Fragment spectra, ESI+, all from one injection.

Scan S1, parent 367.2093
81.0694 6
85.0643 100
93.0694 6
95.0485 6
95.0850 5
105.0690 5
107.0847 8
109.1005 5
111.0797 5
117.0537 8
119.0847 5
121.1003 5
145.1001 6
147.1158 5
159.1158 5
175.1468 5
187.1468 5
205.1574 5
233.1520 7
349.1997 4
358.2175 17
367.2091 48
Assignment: Composition C20H31O6+; not identified further. Eluted at 399 s.
Peak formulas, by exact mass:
  81.0694 = C6H9+
  85.0643 = C5H9O+
  93.0694 = C7H9+
  95.0485 = C6H7O+
  95.0850 = C7H11+
  105.0690 = C8H9+
  107.0847 = C8H11+
  109.1005 = C8H13+
  111.0797 = C7H11O+
  117.0537 = C5H9O3+
  119.0847 = C9H11+
  121.1003 = C9H13+
  145.1001 = C11H13+
  147.1158 = C11H15+
  159.1158 = C12H15+
  175.1468 = C13H19+ loss of C7H12O6
  187.1468 = C14H19+ loss of C6H12O6
  205.1574 = C14H21O+ loss of C6H10O5
  233.1520 = C15H21O2+ loss of C5H10O4
  367.2091 = precursor

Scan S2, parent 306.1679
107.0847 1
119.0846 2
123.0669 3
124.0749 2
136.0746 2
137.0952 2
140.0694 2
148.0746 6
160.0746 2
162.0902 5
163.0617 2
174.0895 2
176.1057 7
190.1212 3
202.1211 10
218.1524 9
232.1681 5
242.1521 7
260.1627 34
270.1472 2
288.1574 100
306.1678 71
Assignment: C17H24NO4+; most likely C17H23NO4 as [M+H]+. No structure assigned. Eluted at 385 s.
Peak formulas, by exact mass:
  148.0746 = C9H10NO+ loss of C8H14O3
  162.0902 = C10H12NO+ loss of C7H12O3
  176.1057 = C11H14NO+ loss of C6H10O3
  202.1211 = C13H16NO+ loss of C4H8O3
  218.1524 = C14H20NO+ loss of C3H4O3
  232.1681 = C15H22NO+ loss of C2H2O3
  242.1521 = C16H20NO+ loss of CH2O2 + H2O
  260.1627 = C16H22NO2+ loss of CH2O2
  288.1574 = C17H22NO3+ loss of H2O
  306.1678 = precursor

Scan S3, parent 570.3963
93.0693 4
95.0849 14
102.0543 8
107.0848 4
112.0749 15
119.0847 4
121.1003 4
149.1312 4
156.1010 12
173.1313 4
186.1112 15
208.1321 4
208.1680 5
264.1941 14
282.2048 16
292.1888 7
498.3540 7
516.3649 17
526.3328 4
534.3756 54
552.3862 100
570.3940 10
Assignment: C31H56NO8+; most likely C31H55NO8 as [M+H]+. No structure assigned. Eluted at 370 s.
Peak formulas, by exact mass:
  95.0849 = C7H11+
  102.0543 = C4H8NO2+
  112.0749 = C6H10NO+
  156.1010 = C8H14NO2+
  186.1112 = C9H16NO3+
  208.1680 = C13H22NO+
  264.1941 = C16H26NO2+
  282.2048 = C16H28NO3+
  292.1888 = C17H26NO3+
  498.3540 = C31H48NO4+ loss of H8O4
  516.3649 = C31H50NO5+ loss of 3 H2O
  534.3756 = C31H52NO6+ loss of 2 H2O
  552.3862 = C31H54NO7+ loss of H2O
  570.3940 = precursor

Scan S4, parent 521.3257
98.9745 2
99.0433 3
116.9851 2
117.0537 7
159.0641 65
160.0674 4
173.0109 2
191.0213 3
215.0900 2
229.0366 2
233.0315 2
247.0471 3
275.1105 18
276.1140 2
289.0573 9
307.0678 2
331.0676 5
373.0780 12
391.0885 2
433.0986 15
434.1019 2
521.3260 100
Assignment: C24H50NaO10+; most likely C24H50O10 as [M+Na]+. No structure assigned. Another ion of the same compound would help confirm this. Eluted at 376 s.
Peak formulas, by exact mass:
  99.0433 = C5H7O2+
  117.0537 = C5H9O3+
  159.0641 = C7H11O4+
  275.1105 = C12H19O7+
  521.3260 = precursor

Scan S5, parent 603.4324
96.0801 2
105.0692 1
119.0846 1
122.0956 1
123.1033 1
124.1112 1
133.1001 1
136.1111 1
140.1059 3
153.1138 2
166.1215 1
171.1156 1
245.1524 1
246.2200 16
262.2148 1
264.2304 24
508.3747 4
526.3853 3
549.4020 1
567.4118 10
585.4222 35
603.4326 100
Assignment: Composition C35H59N2O6+; not identified further. Eluted at 366 s.
Peak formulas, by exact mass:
  96.0801 = C6H10N+
  133.1001 = C10H13+
  140.1059 = C8H14NO+
  166.1215 = C10H16NO+
  246.2200 = C17H28N+
  264.2304 = C17H30NO+
  508.3747 = C33H50NO3+ loss of C2H9NO3
  526.3853 = C33H52NO4+ loss of C2H7NO2
  567.4118 = C35H55N2O4+ loss of 2 H2O
  585.4222 = C35H57N2O5+ loss of H2O
  603.4326 = precursor

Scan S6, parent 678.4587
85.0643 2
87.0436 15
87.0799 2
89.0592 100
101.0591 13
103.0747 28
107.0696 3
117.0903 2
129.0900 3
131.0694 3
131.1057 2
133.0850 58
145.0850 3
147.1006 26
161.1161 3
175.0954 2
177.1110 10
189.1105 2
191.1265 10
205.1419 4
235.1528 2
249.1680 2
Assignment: C31H68NO14+; most likely C31H64O14 as [M+NH4]+. No structure assigned. Eluted at 369 s.
Peak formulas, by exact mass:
  87.0436 = C4H7O2+
  89.0592 = C4H9O2+
  101.0591 = C5H9O2+
  103.0747 = C5H11O2+
  133.0850 = C6H13O3+
  147.1006 = C7H15O3+
  177.1110 = C8H17O4+
  191.1265 = C9H19O4+

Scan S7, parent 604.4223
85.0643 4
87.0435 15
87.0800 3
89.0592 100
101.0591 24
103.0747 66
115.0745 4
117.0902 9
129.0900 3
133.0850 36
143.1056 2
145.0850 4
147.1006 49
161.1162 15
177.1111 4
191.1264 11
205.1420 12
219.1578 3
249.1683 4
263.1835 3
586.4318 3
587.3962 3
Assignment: C28H62NO12+; most likely C28H58O12 as [M+NH4]+. No structure assigned. Eluted at 384 s.
Peak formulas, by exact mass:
  87.0435 = C4H7O2+
  89.0592 = C4H9O2+
  101.0591 = C5H9O2+
  103.0747 = C5H11O2+
  115.0745 = C6H11O2+
  117.0902 = C6H13O2+
  133.0850 = C6H13O3+
  145.0850 = C7H13O3+
  147.1006 = C7H15O3+
  161.1162 = C8H17O3+
  191.1264 = C9H19O4+
  205.1420 = C10H21O4+

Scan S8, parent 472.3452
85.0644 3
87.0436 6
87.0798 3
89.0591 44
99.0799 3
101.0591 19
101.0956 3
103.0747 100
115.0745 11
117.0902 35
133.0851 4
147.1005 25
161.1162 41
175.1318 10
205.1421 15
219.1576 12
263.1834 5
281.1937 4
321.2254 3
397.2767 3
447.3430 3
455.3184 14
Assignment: C22H50NO9+; most likely C22H46O9 as [M+NH4]+. No structure assigned. Eluted at 371 s.
Peak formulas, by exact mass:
  87.0436 = C4H7O2+
  89.0591 = C4H9O2+
  101.0591 = C5H9O2+
  103.0747 = C5H11O2+
  115.0745 = C6H11O2+
  117.0902 = C6H13O2+
  133.0851 = C6H13O3+
  147.1005 = C7H15O3+
  161.1162 = C8H17O3+
  175.1318 = C9H19O3+
  205.1421 = C10H21O4+
  219.1576 = C11H23O4+
  455.3184 = C22H47O9+ loss of NH3

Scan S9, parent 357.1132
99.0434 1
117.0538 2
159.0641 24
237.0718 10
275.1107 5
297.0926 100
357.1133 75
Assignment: C14H22NaO9+; most likely C14H22O9 as [M+Na]+. No structure assigned. Eluted at 384 s.
Candidates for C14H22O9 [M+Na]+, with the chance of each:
  43% [2-acetyloxy-3-(2,3-diacetyloxypropoxy)propyl] acetate, CC(=O)OCC(COCC(COC(C)=O)OC(C)=O)OC(C)=O
  13% CC(=O)OCC(COC(C)=O)OCC(COC(C)=O)OC(C)=O
  9% CC(=O)OCC(COC(C)=O)OC(COC(C)=O)COC(C)=O
  35% none of these
Peak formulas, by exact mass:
  159.0641 = C7H11O4+ loss of C7H11NaO5
  237.0718 = C10H14NaO5+ loss of C4H8O4
  275.1107 = C12H19O7+ loss of C2H3NaO2
  297.0926 = C12H18NaO7+ loss of C2H4O2
  357.1133 = precursor

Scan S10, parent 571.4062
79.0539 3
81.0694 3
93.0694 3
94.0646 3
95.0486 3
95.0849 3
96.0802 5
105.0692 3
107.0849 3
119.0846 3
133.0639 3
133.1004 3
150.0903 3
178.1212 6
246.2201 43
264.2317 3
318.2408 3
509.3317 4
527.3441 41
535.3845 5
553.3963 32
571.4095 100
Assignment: Composition C34H55N2O5+; not identified further. Eluted at 388 s.
Peak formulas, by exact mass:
  79.0539 = C6H7+
  81.0694 = C6H9+
  93.0694 = C7H9+
  94.0646 = C6H8N+
  95.0486 = C6H7O+
  95.0849 = C7H11+
  96.0802 = C6H10N+
  105.0692 = C8H9+
  107.0849 = C8H11+
  119.0846 = C9H11+
  133.0639 = C9H9O+
  133.1004 = C10H13+
  150.0903 = C9H12NO+
  178.1212 = C11H16NO+
  246.2201 = C17H28N+
  318.2408 = C20H32NO2+
  527.3441 = C31H47N2O5+ loss of C3H8
  535.3845 = C34H51N2O3+ loss of 2 H2O
  553.3963 = C34H53N2O4+ loss of H2O
  571.4095 = precursor

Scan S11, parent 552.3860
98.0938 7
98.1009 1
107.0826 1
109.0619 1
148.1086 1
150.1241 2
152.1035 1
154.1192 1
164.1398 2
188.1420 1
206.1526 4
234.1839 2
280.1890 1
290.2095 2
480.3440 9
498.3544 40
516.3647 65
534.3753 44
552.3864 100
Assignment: Composition C31H54NO7+; not identified further. Eluted at 397 s.
Peak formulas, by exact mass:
  206.1526 = C13H20NO+
  480.3440 = C31H46NO3+ loss of H8O4
  498.3544 = C31H48NO4+ loss of 3 H2O
  516.3647 = C31H50NO5+ loss of 2 H2O
  534.3753 = C31H52NO6+ loss of H2O
  552.3864 = precursor

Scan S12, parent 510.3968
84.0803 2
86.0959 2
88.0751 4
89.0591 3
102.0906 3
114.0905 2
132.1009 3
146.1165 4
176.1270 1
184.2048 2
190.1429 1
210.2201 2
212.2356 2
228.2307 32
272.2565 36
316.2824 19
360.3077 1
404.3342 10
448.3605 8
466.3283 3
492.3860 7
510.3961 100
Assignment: C26H56NO8+ fits the precursor and fragments; [M+H]+ of C26H55NO8. Structure not assigned. Eluted at 397 s.
Peak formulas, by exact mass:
  84.0803 = C5H10N+
  86.0959 = C5H12N+
  88.0751 = C4H10NO+
  89.0591 = C4H9O2+
  102.0906 = C5H12NO+
  114.0905 = C6H12NO+
  132.1009 = C6H14NO2+
  146.1165 = C7H16NO2+
  184.2048 = C12H26N+
  210.2201 = C14H28N+
  212.2356 = C14H30N+
  228.2307 = C14H30NO+
  272.2565 = C16H34NO2+
  316.2824 = C18H38NO3+ loss of C8H18O5
  404.3342 = C22H46NO5+ loss of C4H10O3
  448.3605 = C24H50NO6+ loss of C2H6O2
  492.3860 = C26H54NO7+ loss of H2O
  510.3961 = precursor

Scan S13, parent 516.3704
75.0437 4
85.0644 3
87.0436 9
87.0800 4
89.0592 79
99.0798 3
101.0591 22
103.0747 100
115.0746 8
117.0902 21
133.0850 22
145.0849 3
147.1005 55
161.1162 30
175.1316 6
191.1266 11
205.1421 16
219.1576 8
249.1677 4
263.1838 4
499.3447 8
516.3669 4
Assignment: C24H54NO10+; most likely C24H50O10 as [M+NH4]+. No structure assigned. Eluted at 379 s.
Peak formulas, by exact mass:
  87.0436 = C4H7O2+
  89.0592 = C4H9O2+
  101.0591 = C5H9O2+
  103.0747 = C5H11O2+
  115.0746 = C6H11O2+
  117.0902 = C6H13O2+
  133.0850 = C6H13O3+
  147.1005 = C7H15O3+
  161.1162 = C8H17O3+
  175.1316 = C9H19O3+
  191.1266 = C9H19O4+
  205.1421 = C10H21O4+
  219.1576 = C11H23O4+
  249.1677 = C12H25O5+
  263.1838 = C13H27O5+
  499.3447 = C24H51O10+ loss of NH3
  516.3669 = precursor

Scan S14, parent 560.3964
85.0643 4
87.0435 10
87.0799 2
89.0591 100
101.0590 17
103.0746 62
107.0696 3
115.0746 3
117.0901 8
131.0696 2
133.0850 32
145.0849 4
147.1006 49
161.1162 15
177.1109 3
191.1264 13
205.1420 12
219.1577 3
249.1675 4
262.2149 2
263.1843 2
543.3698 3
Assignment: C26H58NO11+; most likely C26H54O11 as [M+NH4]+. No structure assigned. Class: Organooxygen compounds. Eluted at 385 s.
Peak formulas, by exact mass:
  87.0435 = C4H7O2+
  89.0591 = C4H9O2+
  101.0590 = C5H9O2+
  103.0746 = C5H11O2+
  117.0901 = C6H13O2+
  133.0850 = C6H13O3+
  147.1006 = C7H15O3+
  161.1162 = C8H17O3+
  191.1264 = C9H19O4+
  205.1420 = C10H21O4+

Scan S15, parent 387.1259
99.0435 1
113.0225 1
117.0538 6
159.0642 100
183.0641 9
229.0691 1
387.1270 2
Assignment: Ion formula probably C17H23O10+. Eluted at 359 s.
Peak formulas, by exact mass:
  117.0538 = C5H9O3+
  159.0642 = C7H11O4+
  183.0641 = C9H11O4+
  387.1270 = precursor

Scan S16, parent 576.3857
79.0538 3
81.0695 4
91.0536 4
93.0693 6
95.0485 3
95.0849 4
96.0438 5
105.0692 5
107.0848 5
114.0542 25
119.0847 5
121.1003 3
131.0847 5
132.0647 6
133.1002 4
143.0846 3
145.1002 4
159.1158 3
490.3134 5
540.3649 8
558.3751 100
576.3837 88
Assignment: Composition C33H54NO7+; not identified further. Eluted at 360 s.
Peak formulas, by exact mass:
  93.0693 = C7H9+
  95.0849 = C7H11+
  96.0438 = C5H6NO+
  105.0692 = C8H9+
  107.0848 = C8H11+
  114.0542 = C5H8NO2+
  119.0847 = C9H11+
  131.0847 = C10H11+
  132.0647 = C5H10NO3+
  145.1002 = C11H13+
  490.3134 = C28H44NO6+ loss of C5H10O
  540.3649 = C33H50NO5+ loss of 2 H2O
  558.3751 = C33H52NO6+ loss of H2O
  576.3837 = precursor

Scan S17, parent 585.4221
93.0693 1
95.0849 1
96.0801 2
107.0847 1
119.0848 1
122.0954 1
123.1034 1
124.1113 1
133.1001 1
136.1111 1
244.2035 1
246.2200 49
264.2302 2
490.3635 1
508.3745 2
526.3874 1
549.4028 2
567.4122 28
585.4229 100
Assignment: Composition C35H57N2O5+; not identified further. Eluted at 385 s.
Peak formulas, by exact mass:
  96.0801 = C6H10N+
  246.2200 = C17H28N+
  567.4122 = C35H55N2O4+ loss of H2O
  585.4229 = precursor

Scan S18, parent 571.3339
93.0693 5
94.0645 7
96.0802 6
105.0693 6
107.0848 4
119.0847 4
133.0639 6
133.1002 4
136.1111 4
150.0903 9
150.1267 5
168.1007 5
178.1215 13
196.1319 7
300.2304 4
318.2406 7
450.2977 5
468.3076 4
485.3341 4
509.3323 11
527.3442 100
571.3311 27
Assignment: C32H47N2O7+; most likely C32H46N2O7 as [M+H]+. No structure assigned. Eluted at 368 s.
Peak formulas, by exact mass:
  93.0693 = C7H9+
  94.0645 = C6H8N+
  96.0802 = C6H10N+
  105.0693 = C8H9+
  107.0848 = C8H11+
  119.0847 = C9H11+
  133.0639 = C9H9O+
  133.1002 = C10H13+
  150.0903 = C9H12NO+
  150.1267 = C10H16N+
  168.1007 = C9H14NO2+
  178.1215 = C11H16NO+
  196.1319 = C11H18NO2+
  300.2304 = C20H30NO+
  318.2406 = C20H32NO2+
  450.2977 = C29H40NO3+ loss of C3H7NO4
  468.3076 = C29H42NO4+ loss of C3H5NO3
  527.3442 = C31H47N2O5+ loss of CO2
  571.3311 = precursor

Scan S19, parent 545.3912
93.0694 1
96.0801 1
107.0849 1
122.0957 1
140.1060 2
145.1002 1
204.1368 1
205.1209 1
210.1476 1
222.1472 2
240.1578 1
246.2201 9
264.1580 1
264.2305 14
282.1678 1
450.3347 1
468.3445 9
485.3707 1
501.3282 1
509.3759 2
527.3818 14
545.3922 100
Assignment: Composition C32H53N2O5+; not identified further. Eluted at 370 s.
Peak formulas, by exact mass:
  93.0694 = C7H9+
  96.0801 = C6H10N+
  107.0849 = C8H11+
  122.0957 = C8H12N+
  140.1060 = C8H14NO+
  145.1002 = C11H13+
  204.1368 = C13H18NO+
  205.1209 = C13H17O2+
  210.1476 = C12H20NO2+
  222.1472 = C13H20NO2+
  240.1578 = C13H22NO3+
  246.2201 = C17H28N+
  264.1580 = C15H22NO3+
  264.2305 = C17H30NO+
  282.1678 = C15H24NO4+
  450.3347 = C30H44NO2+ loss of C2H9NO3
  468.3445 = C30H46NO3+ loss of C2H7NO2
  485.3707 = C30H49N2O3+ loss of C2H4O2
  501.3282 = C29H45N2O5+ loss of C3H8
  527.3818 = C32H51N2O4+ loss of H2O
  545.3922 = precursor

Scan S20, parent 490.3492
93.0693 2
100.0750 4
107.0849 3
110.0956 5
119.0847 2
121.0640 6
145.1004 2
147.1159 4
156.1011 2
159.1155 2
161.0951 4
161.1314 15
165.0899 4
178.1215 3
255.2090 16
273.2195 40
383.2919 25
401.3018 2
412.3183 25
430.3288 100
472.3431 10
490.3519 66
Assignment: C29H48NO5+; most likely C29H47NO5 as [M+H]+. No structure assigned. Class: Steroids and steroid derivatives. Eluted at 379 s.
Candidates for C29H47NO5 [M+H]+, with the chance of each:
  17% CC(=O)OC1CC(CO)CNC12OC1CC3C4CCC5CC(O)CCC5(C)C4CCC3(C)C1C2C (in silico)
  83% none of these
Peak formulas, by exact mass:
  100.0750 = C5H10NO+
  110.0956 = C7H12N+
  121.0640 = C8H9O+
  161.0951 = C11H13O+
  161.1314 = C12H17+
  255.2090 = C19H27+
  273.2195 = C19H29O+
  383.2919 = C26H39O2+ loss of C3H9NO3
  412.3183 = C27H42NO2+ loss of C2H6O3
  430.3288 = C27H44NO3+ loss of C2H4O2
  490.3519 = precursor

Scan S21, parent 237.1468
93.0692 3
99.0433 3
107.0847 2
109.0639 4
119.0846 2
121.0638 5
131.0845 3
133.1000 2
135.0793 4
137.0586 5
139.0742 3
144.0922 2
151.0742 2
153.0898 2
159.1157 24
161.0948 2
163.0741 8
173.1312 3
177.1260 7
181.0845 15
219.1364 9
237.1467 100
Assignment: Composition C14H21O3+; not identified further. Eluted at 379 s.
Peak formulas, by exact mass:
  93.0692 = C7H9+ loss of C7H12O3
  99.0433 = C5H7O2+ loss of C9H14O
  107.0847 = C8H11+ loss of C6H10O3
  109.0639 = C7H9O+ loss of C7H12O2
  119.0846 = C9H11+ loss of C5H10O3
  121.0638 = C8H9O+ loss of C6H12O2
  131.0845 = C10H11+ loss of C4H10O3
  133.1000 = C10H13+ loss of C4H8O3
  135.0793 = C9H11O+ loss of C5H10O2
  137.0586 = C8H9O2+ loss of C6H12O
  139.0742 = C8H11O2+ loss of C6H10O
  151.0742 = C9H11O2+ loss of C5H10O
  153.0898 = C9H13O2+ loss of C5H8O
  159.1157 = C12H15+ loss of C2H6O3
  161.0948 = C11H13O+ loss of C3H8O2
  163.0741 = C10H11O2+ loss of C4H10O
  173.1312 = C13H17+ loss of CH2O2 + H2O
  177.1260 = C12H17O+ loss of C2H4O2
  181.0845 = C10H13O3+ loss of C4H8
  219.1364 = C14H19O2+ loss of H2O
  237.1467 = precursor

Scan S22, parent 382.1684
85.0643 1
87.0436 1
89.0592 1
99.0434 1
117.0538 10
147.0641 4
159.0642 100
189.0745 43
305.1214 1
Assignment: C15H28NO10+; most likely C15H24O10 as [M+NH4]+. No structure assigned. Eluted at 395 s.
Candidates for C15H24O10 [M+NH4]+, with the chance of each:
  6% CC(=O)OCC(COC(C)=O)OCOC(COC(C)=O)COC(C)=O (in silico)
  4% CC(=O)OCC(COCOCC(COC(C)=O)OC(C)=O)OC(C)=O (in silico)
  90% none of these
Peak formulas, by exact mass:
  117.0538 = C5H9O3+
  147.0641 = C6H11O4+
  159.0642 = C7H11O4+
  189.0745 = C8H13O5+ loss of C7H15NO5

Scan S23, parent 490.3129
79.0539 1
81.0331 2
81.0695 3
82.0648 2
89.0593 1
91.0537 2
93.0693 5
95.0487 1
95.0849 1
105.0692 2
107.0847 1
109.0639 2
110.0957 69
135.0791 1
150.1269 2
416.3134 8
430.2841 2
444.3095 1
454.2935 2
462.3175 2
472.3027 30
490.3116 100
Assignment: Composition C28H44NO6+; not identified further. Eluted at 358 s.
Peak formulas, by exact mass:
  81.0695 = C6H9+
  93.0693 = C7H9+
  110.0957 = C7H12N+
  416.3134 = C26H42NO3+ loss of C2H2O3
  472.3027 = C28H42NO5+ loss of H2O
  490.3116 = precursor

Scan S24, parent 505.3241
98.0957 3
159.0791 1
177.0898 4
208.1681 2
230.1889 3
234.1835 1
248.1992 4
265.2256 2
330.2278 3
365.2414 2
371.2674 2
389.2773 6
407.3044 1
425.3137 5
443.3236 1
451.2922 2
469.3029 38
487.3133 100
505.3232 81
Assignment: Composition C28H45N2O6+; not identified further. Eluted at 373 s.
Peak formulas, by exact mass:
  389.2773 = C23H37N2O3+ loss of C5H8O3
  425.3137 = C27H41N2O2+ loss of CH4O4
  469.3029 = C28H41N2O4+ loss of 2 H2O
  487.3133 = C28H43N2O5+ loss of H2O
  505.3232 = precursor

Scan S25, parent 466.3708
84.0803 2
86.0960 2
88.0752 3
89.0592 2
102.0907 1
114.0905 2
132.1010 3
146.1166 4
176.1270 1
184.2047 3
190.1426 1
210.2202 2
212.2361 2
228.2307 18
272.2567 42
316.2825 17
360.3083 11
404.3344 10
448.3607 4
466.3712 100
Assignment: Ion formula probably C24H52NO7+. Eluted at 393 s.
Peak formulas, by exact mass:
  84.0803 = C5H10N+
  86.0960 = C5H12N+
  88.0752 = C4H10NO+
  114.0905 = C6H12NO+
  132.1010 = C6H14NO2+
  146.1166 = C7H16NO2+
  184.2047 = C12H26N+
  210.2202 = C14H28N+
  228.2307 = C14H30NO+
  272.2567 = C16H34NO2+ loss of C8H18O5
  316.2825 = C18H38NO3+ loss of C6H14O4
  360.3083 = C20H42NO4+ loss of C4H10O3
  404.3344 = C22H46NO5+ loss of C2H6O2
  448.3607 = C24H50NO6+ loss of H2O
  466.3712 = precursor

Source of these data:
Source given for the study: environmental samples
Acquired on: Q Exactive
Time: time point A
Material: sea spray aerosol
Setting: BEAST 2018 mesocosm experiment
Bloom: 2
Study: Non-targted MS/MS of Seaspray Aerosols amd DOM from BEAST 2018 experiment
Keywords: DOM, Seaspray, Aerosol
Repository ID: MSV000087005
